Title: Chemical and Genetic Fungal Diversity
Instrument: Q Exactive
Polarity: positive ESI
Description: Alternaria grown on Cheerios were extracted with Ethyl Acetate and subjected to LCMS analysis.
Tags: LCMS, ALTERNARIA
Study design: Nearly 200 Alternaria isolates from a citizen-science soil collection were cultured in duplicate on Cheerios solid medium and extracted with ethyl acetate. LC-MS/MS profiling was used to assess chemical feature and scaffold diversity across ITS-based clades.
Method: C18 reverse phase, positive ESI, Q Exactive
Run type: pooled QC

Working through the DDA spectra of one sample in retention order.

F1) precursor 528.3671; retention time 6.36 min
81.070: 0.06 [C6H9+]
95.085: 0.11 [C7H11+]
107.049: 1.00 [C7H7O+]
107.085: 0.11 [C8H11+]
109.101: 0.15 [C8H13+]
119.085: 0.07 [C9H11+]
121.101: 0.09 [C9H13+]
133.064: 0.14 [C9H9O+]
133.101: 0.06 [C10H13+]
135.117: 0.12 [C10H15+]
150.091: 0.08 [C9H12NO+]
161.132: 0.08 [C12H17+]
168.101: 0.57 [C9H14NO2+]
175.148: 0.06 [C13H19+]
194.081: 0.09 [C10H12NO3+]
278.138: 0.10 [C15H20NO4+]
492.346: 0.09 [C32H46NO3+ (loss of 2 H2O)]
510.356: 0.17 [C32H48NO4+ (loss of H2O)]
ID: Ion formula C32H50NO5+; adduct and structure open.

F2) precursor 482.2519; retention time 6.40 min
67.054: 0.20 [C5H7+]
69.070: 0.78 [C5H9+]
93.070: 0.08 [C7H9+]
95.049: 0.77 [C6H7O+]
96.052: 0.09
107.049: 0.30 [C7H7O+]
107.085: 0.05 [C8H11+]
121.064: 0.14 [C8H9O+]
121.101: 0.06 [C9H13+]
163.111: 0.28 [C11H15O+]
194.117: 0.09 [C11H16NO2+]
233.117: 0.06 [C14H17O3+]
275.091: 0.05 [C15H15O5+]
308.294: 0.07
309.297: 0.25
365.174: 0.07 [C23H25O4+]
437.195: 1.00 [C26H29O6+ (loss of C2H7N)]
438.198: 0.17
ID: Ion C28H36NO6+, likely [M+NH4]+ of C28H32O6; structure open.

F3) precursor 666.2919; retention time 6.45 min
147.116: 0.07 [C11H15+]
322.060: 0.09
350.055: 0.11
377.041: 0.07
407.125: 0.14
412.156: 0.32
424.128: 0.27
428.187: 0.10
433.101: 0.09
434.111: 0.10
440.188: 0.10
451.115: 1.00 [C24H15N6O4+]
452.117: 0.13
483.206: 0.07
595.245: 0.93 [C33H32FN6O4+ (loss of C2H5N3)]
596.248: 0.19
623.275: 0.27
666.294: 0.42 [C35H37FN9O4+ (precursor)]
ID: Level 4: C35H36FN9O4 | [M+H]+.
